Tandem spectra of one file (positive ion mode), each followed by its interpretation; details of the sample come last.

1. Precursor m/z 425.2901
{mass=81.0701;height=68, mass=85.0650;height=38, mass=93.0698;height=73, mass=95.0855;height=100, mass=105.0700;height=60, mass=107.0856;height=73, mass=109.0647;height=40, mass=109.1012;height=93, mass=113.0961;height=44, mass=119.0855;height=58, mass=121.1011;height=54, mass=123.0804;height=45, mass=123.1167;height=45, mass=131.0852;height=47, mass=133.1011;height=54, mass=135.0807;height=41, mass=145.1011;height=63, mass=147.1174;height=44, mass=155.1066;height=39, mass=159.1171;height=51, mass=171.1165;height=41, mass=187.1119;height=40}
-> C24H41O6+; most likely C24H40O6 as [M+H]+. No structure assigned. Estimated probability 0.88. RT = 9.7 min.
Peaks: m/z 187.1119 C13H15O+; m/z 171.1165 C13H15+; m/z 159.1171 C12H15+; m/z 155.1066 C9H15O2+; m/z 147.1174 C11H15+; m/z 135.0807 C9H11O+; m/z 131.0852 C10H11+; m/z 123.1167 C9H15+; m/z 123.0804 C8H11O+; m/z 121.1011 C9H13+; m/z 119.0855 C9H11+; m/z 113.0961 C7H13O+; m/z 109.1012 C8H13+; m/z 109.0647 C7H9O+; m/z 107.0856 C8H11+; m/z 105.0700 C8H9+; m/z 95.0855 C7H11+; m/z 93.0698 C7H9+; m/z 85.0650 C5H9O+; m/z 81.0701 C6H9+

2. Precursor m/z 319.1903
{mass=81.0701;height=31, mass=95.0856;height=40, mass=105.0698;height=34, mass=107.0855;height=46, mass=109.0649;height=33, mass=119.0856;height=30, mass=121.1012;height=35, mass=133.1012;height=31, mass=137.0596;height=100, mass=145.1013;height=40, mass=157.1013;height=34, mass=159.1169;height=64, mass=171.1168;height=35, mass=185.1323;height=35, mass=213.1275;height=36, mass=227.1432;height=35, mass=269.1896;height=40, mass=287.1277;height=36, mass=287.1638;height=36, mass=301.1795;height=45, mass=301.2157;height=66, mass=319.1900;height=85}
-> Ion formula C19H27O4+; adduct and structure open. Estimated probability 0.99. RT = 9.7 min.
Peaks: m/z 319.1900 C19H27O4+ (precursor); m/z 301.1795 C19H25O3+; m/z 287.1638 C18H23O3+; m/z 227.1432 C16H19O+; m/z 213.1275 C15H17O+; m/z 185.1323 C14H17+; m/z 171.1168 C13H15+; m/z 159.1169 C12H15+; m/z 157.1013 C12H13+; m/z 137.0596 C8H9O2+; m/z 121.1012 C9H13+; m/z 119.0856 C9H11+; m/z 109.0649 C7H9O+; m/z 107.0855 C8H11+; m/z 105.0698 C8H9+; m/z 95.0856 C7H11+; m/z 81.0701 C6H9+

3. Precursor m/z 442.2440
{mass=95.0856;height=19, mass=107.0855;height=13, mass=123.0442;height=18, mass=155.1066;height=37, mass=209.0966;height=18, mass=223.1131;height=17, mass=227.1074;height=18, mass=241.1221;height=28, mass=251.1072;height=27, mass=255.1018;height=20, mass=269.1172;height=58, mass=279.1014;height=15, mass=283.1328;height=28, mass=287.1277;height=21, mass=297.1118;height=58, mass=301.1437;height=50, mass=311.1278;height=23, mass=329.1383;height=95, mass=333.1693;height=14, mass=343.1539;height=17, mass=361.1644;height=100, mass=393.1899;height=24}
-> C22H36NO8+; most likely C22H32O8 as [M+NH4]+. No structure assigned. Estimated probability 0.98. RT = 9.7 min.
Peaks: m/z 393.1899 C21H29O7+; m/z 361.1644 C20H25O6+; m/z 343.1539 C20H23O5+; m/z 333.1693 C19H25O5+; m/z 329.1383 C19H21O5+; m/z 311.1278 C19H19O4+; m/z 241.1221 C16H17O2+; m/z 227.1074 C15H15O2+; m/z 209.0966 C15H13O+; m/z 155.1066 C9H15O2+; m/z 123.0442 C7H7O2+; m/z 107.0855 C8H11+; m/z 95.0856 C7H11+

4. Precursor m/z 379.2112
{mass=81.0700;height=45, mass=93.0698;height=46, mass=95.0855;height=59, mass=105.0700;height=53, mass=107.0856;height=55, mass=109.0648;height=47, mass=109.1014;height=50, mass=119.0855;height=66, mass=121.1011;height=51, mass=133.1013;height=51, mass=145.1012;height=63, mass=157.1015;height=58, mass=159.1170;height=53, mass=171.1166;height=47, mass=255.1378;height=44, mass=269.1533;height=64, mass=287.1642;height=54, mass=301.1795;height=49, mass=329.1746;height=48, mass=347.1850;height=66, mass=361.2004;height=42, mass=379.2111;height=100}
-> Ion formula C21H31O6+; adduct and structure open. Estimated probability 1.00. RT = 9.7 min.
Peaks: m/z 379.2111 C21H31O6+ (precursor); m/z 361.2004 C21H29O5+; m/z 347.1850 C20H27O5+; m/z 329.1746 C20H25O4+; m/z 301.1795 C19H25O3+; m/z 287.1642 C18H23O3+; m/z 269.1533 C18H21O2+; m/z 171.1166 C13H15+; m/z 159.1170 C12H15+; m/z 157.1015 C12H13+; m/z 121.1011 C9H13+; m/z 119.0855 C9H11+; m/z 109.1014 C8H13+; m/z 109.0648 C7H9O+; m/z 107.0856 C8H11+; m/z 105.0700 C8H9+; m/z 95.0855 C7H11+; m/z 93.0698 C7H9+; m/z 81.0700 C6H9+

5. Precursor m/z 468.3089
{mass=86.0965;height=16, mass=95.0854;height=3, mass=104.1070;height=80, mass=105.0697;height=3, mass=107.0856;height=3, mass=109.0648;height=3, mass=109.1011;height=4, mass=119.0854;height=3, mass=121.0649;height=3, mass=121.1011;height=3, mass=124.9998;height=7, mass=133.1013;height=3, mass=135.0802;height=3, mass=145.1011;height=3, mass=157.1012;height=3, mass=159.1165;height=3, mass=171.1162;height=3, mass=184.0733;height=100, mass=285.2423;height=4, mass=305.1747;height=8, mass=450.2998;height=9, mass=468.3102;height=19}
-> Lipid: LPC 14:0 (C22H46NO7P, [M+H]+). Branching and the place of the chain on the backbone are not determined. RT = 9.7 min.
Peaks: m/z 468.3102 C22H47NO7P+ (precursor); m/z 450.2998 C22H45NO6P+; m/z 184.0733 C5H15NO4P+; m/z 124.9998 C2H6O4P+; m/z 104.1070 C5H14NO+; m/z 86.0965 C5H12N+

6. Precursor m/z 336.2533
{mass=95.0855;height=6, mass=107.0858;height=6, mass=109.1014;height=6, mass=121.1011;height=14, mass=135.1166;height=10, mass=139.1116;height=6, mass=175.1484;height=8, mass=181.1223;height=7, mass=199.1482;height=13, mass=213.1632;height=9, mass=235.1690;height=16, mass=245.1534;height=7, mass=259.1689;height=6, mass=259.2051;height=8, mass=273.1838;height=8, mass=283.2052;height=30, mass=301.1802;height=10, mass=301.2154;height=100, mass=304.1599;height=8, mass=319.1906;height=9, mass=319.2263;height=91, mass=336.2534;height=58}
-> C20H34NO3+; most likely C20H30O3 as [M+NH4]+. No structure assigned. Estimated probability 0.98. RT = 9.7 min.
Peaks: m/z 336.2534 C20H34NO3+ (precursor); m/z 319.2263 C20H31O3+; m/z 301.2154 C20H29O2+; m/z 283.2052 C20H27O+; m/z 273.1838 C18H25O2+; m/z 259.2051 C18H27O+; m/z 259.1689 C17H23O2+; m/z 235.1690 C15H23O2+; m/z 181.1223 C11H17O2+; m/z 175.1484 C13H19+; m/z 139.1116 C9H15O+; m/z 135.1166 C10H15+; m/z 121.1011 C9H13+; m/z 109.1014 C8H13+; m/z 107.0858 C8H11+; m/z 95.0855 C7H11+

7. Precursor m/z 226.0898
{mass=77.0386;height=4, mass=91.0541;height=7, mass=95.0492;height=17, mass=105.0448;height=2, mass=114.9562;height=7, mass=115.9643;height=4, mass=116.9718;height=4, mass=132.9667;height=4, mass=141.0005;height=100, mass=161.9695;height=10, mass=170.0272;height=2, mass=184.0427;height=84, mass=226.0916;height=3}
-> C11H16NO2S+; most likely C11H15NO2S as [M+H]+. No structure assigned. Class: Benzene and substituted derivatives. Estimated probability 0.93. RT = 9.7 min.
Peaks: m/z 226.0916 C11H16NO2S+ (precursor); m/z 184.0427 C8H10NO2S+; m/z 141.0005 C6H5O2S+; m/z 95.0492 C6H7O+; m/z 91.0541 C7H7+; m/z 77.0386 C6H5+
Possible structures for C11H15NO2S [M+H]+ (probability): N-pent-4-en-2-ylbenzenesulfonamide, C=CCC(C)NS(=O)(=O)c1ccccc1 0.17; other 0.83

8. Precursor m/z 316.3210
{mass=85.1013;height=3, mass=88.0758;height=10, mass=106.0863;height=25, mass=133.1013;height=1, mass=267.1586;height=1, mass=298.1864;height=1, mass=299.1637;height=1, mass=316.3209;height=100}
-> Ion formula C19H42NO2+; adduct and structure open. Estimated probability 1.00. RT = 9.7 min.
Peaks: m/z 316.3209 C19H42NO2+ (precursor); m/z 85.1013 C6H13+

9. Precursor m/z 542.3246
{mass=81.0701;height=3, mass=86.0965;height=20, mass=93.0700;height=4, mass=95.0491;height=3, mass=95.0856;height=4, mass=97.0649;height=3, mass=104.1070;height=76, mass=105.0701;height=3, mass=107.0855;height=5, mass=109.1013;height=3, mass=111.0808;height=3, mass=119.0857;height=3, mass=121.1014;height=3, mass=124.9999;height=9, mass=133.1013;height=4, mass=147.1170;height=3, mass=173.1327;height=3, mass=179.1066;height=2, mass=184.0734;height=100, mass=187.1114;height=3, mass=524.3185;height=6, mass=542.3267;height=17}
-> Fragments are those of a lysophosphatidylcholine. Mass fits LPC 20:5, C28H48NO7P, as [M+H]+. RT = 9.8 min.
Peaks: m/z 542.3267 C28H49NO7P+ (precursor); m/z 184.0734 C5H15NO4P+; m/z 124.9999 C2H6O4P+; m/z 107.0855 C8H11+; m/z 104.1070 C5H14NO+; m/z 95.0856 C7H11+; m/z 86.0965 C5H12N+

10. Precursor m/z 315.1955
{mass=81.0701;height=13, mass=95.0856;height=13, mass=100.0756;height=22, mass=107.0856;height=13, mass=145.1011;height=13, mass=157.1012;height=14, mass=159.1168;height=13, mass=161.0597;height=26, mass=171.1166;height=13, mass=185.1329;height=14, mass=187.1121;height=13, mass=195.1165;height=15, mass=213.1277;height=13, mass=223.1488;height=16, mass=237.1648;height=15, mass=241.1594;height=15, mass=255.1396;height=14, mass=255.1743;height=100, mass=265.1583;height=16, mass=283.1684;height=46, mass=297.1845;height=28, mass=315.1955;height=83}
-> Ion formula C20H27O3+; adduct and structure open. Estimated probability 0.99. RT = 9.8 min.
Peaks: m/z 315.1955 C20H27O3+ (precursor); m/z 297.1845 C20H25O2+; m/z 283.1684 C19H23O2+; m/z 265.1583 C19H21O+; m/z 255.1743 C18H23O+; m/z 241.1594 C17H21O+; m/z 237.1648 C18H21+; m/z 223.1488 C17H19+; m/z 213.1277 C15H17O+; m/z 195.1165 C15H15+; m/z 187.1121 C13H15O+; m/z 185.1329 C14H17+; m/z 171.1166 C13H15+; m/z 161.0597 C10H9O2+; m/z 159.1168 C12H15+; m/z 157.1012 C12H13+; m/z 107.0856 C8H11+; m/z 95.0856 C7H11+; m/z 81.0701 C6H9+

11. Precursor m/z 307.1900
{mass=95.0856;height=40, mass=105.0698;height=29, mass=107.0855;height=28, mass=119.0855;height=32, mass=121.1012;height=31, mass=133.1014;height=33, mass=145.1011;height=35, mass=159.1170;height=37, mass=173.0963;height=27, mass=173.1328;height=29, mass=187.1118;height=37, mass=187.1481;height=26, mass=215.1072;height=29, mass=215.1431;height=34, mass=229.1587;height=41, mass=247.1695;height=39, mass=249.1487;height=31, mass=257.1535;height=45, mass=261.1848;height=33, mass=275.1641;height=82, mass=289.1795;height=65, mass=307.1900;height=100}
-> Ion formula C18H27O4+; adduct and structure open. Estimated probability 1.00. RT = 9.8 min.
Peaks: m/z 307.1900 C18H27O4+ (precursor); m/z 289.1795 C18H25O3+; m/z 275.1641 C17H23O3+; m/z 261.1848 C17H25O2+; m/z 257.1535 C17H21O2+; m/z 249.1487 C15H21O3+; m/z 247.1695 C16H23O2+; m/z 229.1587 C16H21O+; m/z 215.1431 C15H19O+; m/z 187.1481 C14H19+; m/z 187.1118 C13H15O+; m/z 173.1328 C13H17+; m/z 173.0963 C12H13O+; m/z 159.1170 C12H15+; m/z 121.1012 C9H13+; m/z 119.0855 C9H11+; m/z 107.0855 C8H11+; m/z 105.0698 C8H9+; m/z 95.0856 C7H11+

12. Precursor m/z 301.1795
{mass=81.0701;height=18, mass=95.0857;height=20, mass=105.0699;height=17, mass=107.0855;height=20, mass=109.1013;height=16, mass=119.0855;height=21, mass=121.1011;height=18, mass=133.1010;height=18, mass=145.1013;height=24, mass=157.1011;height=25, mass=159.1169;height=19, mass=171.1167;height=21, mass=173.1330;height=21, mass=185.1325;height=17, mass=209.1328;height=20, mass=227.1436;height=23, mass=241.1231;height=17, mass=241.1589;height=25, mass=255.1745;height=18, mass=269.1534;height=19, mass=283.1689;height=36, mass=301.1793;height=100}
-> Ion formula C19H25O3+; adduct and structure open. Estimated probability 1.00. RT = 9.8 min.
Peaks: m/z 301.1793 C19H25O3+ (precursor); m/z 283.1689 C19H23O2+; m/z 269.1534 C18H21O2+; m/z 255.1745 C18H23O+; m/z 241.1589 C17H21O+; m/z 241.1231 C16H17O2+; m/z 227.1436 C16H19O+; m/z 209.1328 C16H17+; m/z 185.1325 C14H17+; m/z 173.1330 C13H17+; m/z 171.1167 C13H15+; m/z 159.1169 C12H15+; m/z 157.1011 C12H13+; m/z 121.1011 C9H13+; m/z 119.0855 C9H11+; m/z 109.1013 C8H13+; m/z 107.0855 C8H11+; m/z 105.0699 C8H9+; m/z 95.0857 C7H11+; m/z 81.0701 C6H9+

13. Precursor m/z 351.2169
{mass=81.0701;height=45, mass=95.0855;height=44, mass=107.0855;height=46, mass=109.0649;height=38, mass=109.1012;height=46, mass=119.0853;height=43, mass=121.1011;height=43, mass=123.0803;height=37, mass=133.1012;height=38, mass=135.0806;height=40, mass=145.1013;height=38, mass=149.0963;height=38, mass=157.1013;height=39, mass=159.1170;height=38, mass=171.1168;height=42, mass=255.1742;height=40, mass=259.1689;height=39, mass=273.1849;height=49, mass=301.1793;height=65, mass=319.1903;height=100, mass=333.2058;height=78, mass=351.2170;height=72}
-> Ion formula C20H31O5+; adduct and structure open. Estimated probability 1.00. RT = 9.8 min.
Peaks: m/z 351.2170 C20H31O5+ (precursor); m/z 333.2058 C20H29O4+; m/z 319.1903 C19H27O4+; m/z 301.1793 C19H25O3+; m/z 273.1849 C18H25O2+; m/z 259.1689 C17H23O2+; m/z 255.1742 C18H23O+; m/z 171.1168 C13H15+; m/z 159.1170 C12H15+; m/z 157.1013 C12H13+; m/z 149.0963 C10H13O+; m/z 135.0806 C9H11O+; m/z 123.0803 C8H11O+; m/z 121.1011 C9H13+; m/z 119.0853 C9H11+; m/z 109.1012 C8H13+; m/z 109.0649 C7H9O+; m/z 107.0855 C8H11+; m/z 95.0855 C7H11+; m/z 81.0701 C6H9+

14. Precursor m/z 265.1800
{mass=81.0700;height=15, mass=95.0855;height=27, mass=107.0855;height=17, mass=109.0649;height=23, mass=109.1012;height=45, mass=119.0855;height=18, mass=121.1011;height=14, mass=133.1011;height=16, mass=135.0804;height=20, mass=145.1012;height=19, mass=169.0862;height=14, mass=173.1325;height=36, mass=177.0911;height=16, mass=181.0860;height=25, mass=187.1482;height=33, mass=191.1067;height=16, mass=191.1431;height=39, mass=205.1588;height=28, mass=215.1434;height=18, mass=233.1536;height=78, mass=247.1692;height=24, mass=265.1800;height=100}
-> C16H25O3+; most likely C16H24O3 as [M+H]+. No structure assigned. Estimated probability 0.86. RT = 9.9 min.
Peaks: m/z 265.1800 C16H25O3+ (precursor); m/z 247.1692 C16H23O2+; m/z 233.1536 C15H21O2+; m/z 215.1434 C15H19O+; m/z 205.1588 C14H21O+; m/z 191.1431 C13H19O+; m/z 191.1067 C12H15O2+; m/z 187.1482 C14H19+; m/z 181.0860 C10H13O3+; m/z 177.0911 C11H13O2+; m/z 173.1325 C13H17+; m/z 169.0862 C9H13O3+; m/z 135.0804 C9H11O+; m/z 121.1011 C9H13+; m/z 119.0855 C9H11+; m/z 109.1012 C8H13+; m/z 109.0649 C7H9O+; m/z 107.0855 C8H11+; m/z 95.0855 C7H11+; m/z 81.0700 C6H9+

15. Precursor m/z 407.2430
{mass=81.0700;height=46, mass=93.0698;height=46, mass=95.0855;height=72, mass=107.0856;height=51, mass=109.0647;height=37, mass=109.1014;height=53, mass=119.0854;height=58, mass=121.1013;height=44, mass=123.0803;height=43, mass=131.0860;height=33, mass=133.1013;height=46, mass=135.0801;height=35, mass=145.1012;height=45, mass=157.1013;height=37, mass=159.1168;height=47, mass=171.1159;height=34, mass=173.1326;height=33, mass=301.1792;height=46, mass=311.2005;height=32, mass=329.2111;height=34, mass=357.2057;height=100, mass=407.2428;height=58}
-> C23H35O6+; most likely C23H34O6 as [M+H]+. No structure assigned. Estimated probability 0.82. RT = 10.0 min.
Peaks: m/z 407.2428 C23H35O6+ (precursor); m/z 357.2057 C22H29O4+; m/z 329.2111 C21H29O3+; m/z 311.2005 C21H27O2+; m/z 301.1792 C19H25O3+; m/z 173.1326 C13H17+; m/z 171.1159 C13H15+; m/z 159.1168 C12H15+; m/z 157.1013 C12H13+; m/z 135.0801 C9H11O+; m/z 131.0860 C10H11+; m/z 123.0803 C8H11O+; m/z 121.1013 C9H13+; m/z 119.0854 C9H11+; m/z 109.1014 C8H13+; m/z 109.0647 C7H9O+; m/z 107.0856 C8H11+; m/z 95.0855 C7H11+; m/z 93.0698 C7H9+; m/z 81.0700 C6H9+

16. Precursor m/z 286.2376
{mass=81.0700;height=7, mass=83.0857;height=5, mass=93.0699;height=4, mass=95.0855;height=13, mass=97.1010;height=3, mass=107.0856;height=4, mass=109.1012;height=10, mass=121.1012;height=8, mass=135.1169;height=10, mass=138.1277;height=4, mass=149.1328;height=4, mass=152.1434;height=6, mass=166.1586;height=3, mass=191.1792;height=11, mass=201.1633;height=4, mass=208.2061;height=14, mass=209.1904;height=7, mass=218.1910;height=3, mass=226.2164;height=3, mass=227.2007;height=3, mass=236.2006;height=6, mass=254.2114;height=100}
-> C16H32NO3+; most likely C16H31NO3 as [M+H]+. No structure assigned. Estimated probability 0.99. RT = 10.0 min.
Peaks: m/z 254.2114 C15H28NO2+; m/z 236.2006 C15H26NO+; m/z 209.1904 C14H25O+; m/z 208.2061 C14H26N+; m/z 191.1792 C14H23+; m/z 152.1434 C10H18N+; m/z 138.1277 C9H16N+; m/z 135.1169 C10H15+; m/z 121.1012 C9H13+; m/z 109.1012 C8H13+; m/z 95.0855 C7H11+; m/z 93.0699 C7H9+; m/z 83.0857 C6H11+; m/z 81.0700 C6H9+

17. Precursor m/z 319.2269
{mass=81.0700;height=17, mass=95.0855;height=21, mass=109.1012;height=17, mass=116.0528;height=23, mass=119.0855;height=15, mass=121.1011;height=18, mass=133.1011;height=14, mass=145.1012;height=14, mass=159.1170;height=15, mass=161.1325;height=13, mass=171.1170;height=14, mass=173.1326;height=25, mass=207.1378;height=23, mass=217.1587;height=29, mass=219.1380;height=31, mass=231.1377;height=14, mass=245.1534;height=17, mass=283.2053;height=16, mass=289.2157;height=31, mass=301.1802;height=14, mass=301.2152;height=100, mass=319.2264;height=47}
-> Ion formula C20H31O3+; adduct and structure open. Estimated probability 1.00. RT = 10.0 min.
Peaks: m/z 319.2264 C20H31O3+ (precursor); m/z 301.2152 C20H29O2+; m/z 289.2157 C19H29O2+; m/z 283.2053 C20H27O+; m/z 245.1534 C16H21O2+; m/z 231.1377 C15H19O2+; m/z 219.1380 C14H19O2+; m/z 217.1587 C15H21O+; m/z 207.1378 C13H19O2+; m/z 173.1326 C13H17+; m/z 171.1170 C13H15+; m/z 161.1325 C12H17+; m/z 159.1170 C12H15+; m/z 121.1011 C9H13+; m/z 119.0855 C9H11+; m/z 109.1012 C8H13+; m/z 95.0855 C7H11+; m/z 81.0700 C6H9+

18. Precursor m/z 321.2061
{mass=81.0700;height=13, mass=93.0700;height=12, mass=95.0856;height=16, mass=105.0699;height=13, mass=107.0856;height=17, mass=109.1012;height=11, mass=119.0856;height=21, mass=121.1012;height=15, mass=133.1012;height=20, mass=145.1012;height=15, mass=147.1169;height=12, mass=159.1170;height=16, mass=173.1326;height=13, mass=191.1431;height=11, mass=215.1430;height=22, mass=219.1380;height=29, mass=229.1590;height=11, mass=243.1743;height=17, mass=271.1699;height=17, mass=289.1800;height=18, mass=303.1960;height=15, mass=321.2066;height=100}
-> Ion formula C19H29O4+; adduct and structure open. Estimated probability 1.00. RT = 10.0 min.
Peaks: m/z 321.2066 C19H29O4+ (precursor); m/z 303.1960 C19H27O3+; m/z 289.1800 C18H25O3+; m/z 271.1699 C18H23O2+; m/z 243.1743 C17H23O+; m/z 229.1590 C16H21O+; m/z 219.1380 C14H19O2+; m/z 215.1430 C15H19O+; m/z 191.1431 C13H19O+; m/z 173.1326 C13H17+; m/z 159.1170 C12H15+; m/z 147.1169 C11H15+; m/z 121.1012 C9H13+; m/z 119.0856 C9H11+; m/z 109.1012 C8H13+; m/z 107.0856 C8H11+; m/z 105.0699 C8H9+; m/z 95.0856 C7H11+; m/z 93.0700 C7H9+; m/z 81.0700 C6H9+

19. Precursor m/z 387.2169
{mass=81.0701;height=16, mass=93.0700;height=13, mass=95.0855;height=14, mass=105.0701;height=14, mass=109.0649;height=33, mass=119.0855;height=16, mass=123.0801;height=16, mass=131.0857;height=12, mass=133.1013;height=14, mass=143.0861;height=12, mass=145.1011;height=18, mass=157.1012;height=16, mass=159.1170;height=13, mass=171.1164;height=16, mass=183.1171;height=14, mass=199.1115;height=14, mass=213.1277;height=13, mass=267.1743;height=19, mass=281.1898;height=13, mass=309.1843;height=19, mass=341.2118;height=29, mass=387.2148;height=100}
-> Ion formula C23H31O5+; adduct and structure open. Estimated probability 1.00. RT = 10.0 min.
Peaks: m/z 387.2148 C23H31O5+ (precursor); m/z 341.2118 C22H29O3+; m/z 309.1843 C21H25O2+; m/z 281.1898 C20H25O+; m/z 267.1743 C19H23O+; m/z 213.1277 C15H17O+; m/z 199.1115 C14H15O+; m/z 183.1171 C14H15+; m/z 171.1164 C13H15+; m/z 159.1170 C12H15+; m/z 157.1012 C12H13+; m/z 143.0861 C11H11+; m/z 131.0857 C10H11+; m/z 123.0801 C8H11O+; m/z 119.0855 C9H11+; m/z 109.0649 C7H9O+; m/z 105.0701 C8H9+; m/z 95.0855 C7H11+; m/z 93.0700 C7H9+; m/z 81.0701 C6H9+

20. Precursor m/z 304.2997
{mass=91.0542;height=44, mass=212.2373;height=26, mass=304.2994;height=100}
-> Benzododecinium, CCCCCCCCCCCC[N+](C)(C)Cc1ccccc1 or a close isomer (C21H38N, [M]+). Class: Benzene and substituted derivatives. Estimated probability 0.97. RT = 10.1 min.
Peaks: m/z 304.2994 C21H38N+ (precursor); m/z 212.2373 C14H30N+; m/z 91.0542 C7H7+
Possible structures for C21H38N [M]+ (probability): Benzododecinium, CCCCCCCCCCCC[N+](C)(C)Cc1ccccc1 0.97; other 0.03

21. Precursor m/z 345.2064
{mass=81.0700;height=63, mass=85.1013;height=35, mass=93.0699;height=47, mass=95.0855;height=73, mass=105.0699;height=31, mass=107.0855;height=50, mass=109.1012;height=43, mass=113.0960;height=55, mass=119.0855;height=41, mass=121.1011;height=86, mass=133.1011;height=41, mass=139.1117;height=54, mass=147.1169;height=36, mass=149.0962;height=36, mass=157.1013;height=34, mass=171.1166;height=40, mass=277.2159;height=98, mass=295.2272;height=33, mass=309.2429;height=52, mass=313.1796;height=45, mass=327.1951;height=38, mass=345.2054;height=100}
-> Ion formula C21H29O4+; adduct and structure open. Estimated probability 1.00. RT = 10.1 min.
Peaks: m/z 345.2054 C21H29O4+ (precursor); m/z 327.1951 C21H27O3+; m/z 313.1796 C20H25O3+; m/z 171.1166 C13H15+; m/z 157.1013 C12H13+; m/z 149.0962 C10H13O+; m/z 147.1169 C11H15+; m/z 139.1117 C9H15O+; m/z 121.1011 C9H13+; m/z 119.0855 C9H11+; m/z 113.0960 C7H13O+; m/z 109.1012 C8H13+; m/z 107.0855 C8H11+; m/z 105.0699 C8H9+; m/z 95.0855 C7H11+; m/z 93.0699 C7H9+; m/z 85.1013 C6H13+; m/z 81.0700 C6H9+

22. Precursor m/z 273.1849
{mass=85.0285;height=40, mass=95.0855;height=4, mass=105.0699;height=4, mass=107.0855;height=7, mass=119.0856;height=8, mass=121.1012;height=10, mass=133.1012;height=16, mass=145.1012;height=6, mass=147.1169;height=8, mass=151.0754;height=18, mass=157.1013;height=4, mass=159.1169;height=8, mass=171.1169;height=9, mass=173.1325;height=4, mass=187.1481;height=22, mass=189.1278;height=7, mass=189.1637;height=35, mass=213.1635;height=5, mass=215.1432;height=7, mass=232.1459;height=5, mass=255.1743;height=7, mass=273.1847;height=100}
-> Ion formula C18H25O2+; adduct and structure open. Estimated probability 0.99. RT = 10.1 min.
Peaks: m/z 273.1847 C18H25O2+ (precursor); m/z 255.1743 C18H23O+; m/z 232.1459 C15H20O2+•; m/z 215.1432 C15H19O+; m/z 213.1635 C16H21+; m/z 189.1637 C14H21+; m/z 189.1278 C13H17O+; m/z 187.1481 C14H19+; m/z 173.1325 C13H17+; m/z 171.1169 C13H15+; m/z 159.1169 C12H15+; m/z 157.1013 C12H13+; m/z 151.0754 C9H11O2+; m/z 147.1169 C11H15+; m/z 121.1012 C9H13+; m/z 119.0856 C9H11+; m/z 107.0855 C8H11+; m/z 105.0699 C8H9+; m/z 95.0855 C7H11+; m/z 85.0285 C4H5O2+

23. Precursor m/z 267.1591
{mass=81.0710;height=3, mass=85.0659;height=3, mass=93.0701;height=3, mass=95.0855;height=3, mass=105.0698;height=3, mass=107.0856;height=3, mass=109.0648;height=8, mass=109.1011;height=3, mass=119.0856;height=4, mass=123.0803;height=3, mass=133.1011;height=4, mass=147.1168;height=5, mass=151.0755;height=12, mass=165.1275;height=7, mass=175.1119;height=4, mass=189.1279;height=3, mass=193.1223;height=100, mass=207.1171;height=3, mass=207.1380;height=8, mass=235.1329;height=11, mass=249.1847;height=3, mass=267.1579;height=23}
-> Ion formula C15H23O4+; adduct and structure open. Estimated probability 1.00. RT = 10.1 min.
Peaks: m/z 267.1579 C15H23O4+ (precursor); m/z 235.1329 C14H19O3+; m/z 207.1380 C13H19O2+; m/z 193.1223 C12H17O2+; m/z 165.1275 C11H17O+; m/z 151.0755 C9H11O2+; m/z 147.1168 C11H15+; m/z 119.0856 C9H11+; m/z 109.0648 C7H9O+

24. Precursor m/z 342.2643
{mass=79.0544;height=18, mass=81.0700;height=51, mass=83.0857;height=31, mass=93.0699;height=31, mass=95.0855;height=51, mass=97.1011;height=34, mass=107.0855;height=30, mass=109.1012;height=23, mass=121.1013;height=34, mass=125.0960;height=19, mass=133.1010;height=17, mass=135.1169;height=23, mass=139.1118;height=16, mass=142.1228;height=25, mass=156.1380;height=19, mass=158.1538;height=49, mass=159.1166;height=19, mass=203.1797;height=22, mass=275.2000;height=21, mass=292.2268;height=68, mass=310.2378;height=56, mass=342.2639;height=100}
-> Ion formula C19H36NO4+; adduct and structure open. Estimated probability 0.99. RT = 10.1 min.
Peaks: m/z 342.2639 C19H36NO4+ (precursor); m/z 310.2378 C18H32NO3+; m/z 292.2268 C18H30NO2+; m/z 275.2000 C18H27O2+; m/z 159.1166 C12H15+; m/z 158.1538 C9H20NO+; m/z 156.1380 C9H18NO+; m/z 142.1228 C8H16NO+; m/z 139.1118 C9H15O+; m/z 135.1169 C10H15+; m/z 125.0960 C8H13O+; m/z 121.1013 C9H13+; m/z 109.1012 C8H13+; m/z 107.0855 C8H11+; m/z 97.1011 C7H13+; m/z 95.0855 C7H11+; m/z 93.0699 C7H9+; m/z 83.0857 C6H11+; m/z 81.0700 C6H9+; m/z 79.0544 C6H7+

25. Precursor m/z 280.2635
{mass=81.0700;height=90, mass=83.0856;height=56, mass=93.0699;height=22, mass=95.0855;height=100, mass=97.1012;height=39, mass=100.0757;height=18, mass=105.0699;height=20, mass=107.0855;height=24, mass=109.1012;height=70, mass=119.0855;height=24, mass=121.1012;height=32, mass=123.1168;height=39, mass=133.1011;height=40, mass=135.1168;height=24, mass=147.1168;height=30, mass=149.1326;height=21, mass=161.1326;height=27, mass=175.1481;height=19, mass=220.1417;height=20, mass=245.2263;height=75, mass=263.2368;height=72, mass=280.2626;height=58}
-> Ion formula C18H34NO+; adduct and structure open. Class: Fatty Acyls. Estimated probability 0.99. RT = 10.1 min.
Peaks: m/z 280.2626 C18H34NO+ (precursor); m/z 263.2368 C18H31O+; m/z 245.2263 C18H29+; m/z 149.1326 C11H17+; m/z 147.1168 C11H15+; m/z 135.1168 C10H15+; m/z 123.1168 C9H15+; m/z 121.1012 C9H13+; m/z 119.0855 C9H11+; m/z 109.1012 C8H13+; m/z 107.0855 C8H11+; m/z 105.0699 C8H9+; m/z 100.0757 C5H10NO+; m/z 97.1012 C7H13+; m/z 95.0855 C7H11+; m/z 93.0699 C7H9+; m/z 83.0856 C6H11+; m/z 81.0700 C6H9+

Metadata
Source given for the study: environmental samples
Acquired on: Q Exactive
Run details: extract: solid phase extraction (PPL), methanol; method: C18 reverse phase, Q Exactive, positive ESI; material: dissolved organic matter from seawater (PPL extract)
Title: Lab ETNP 2017 and 2018
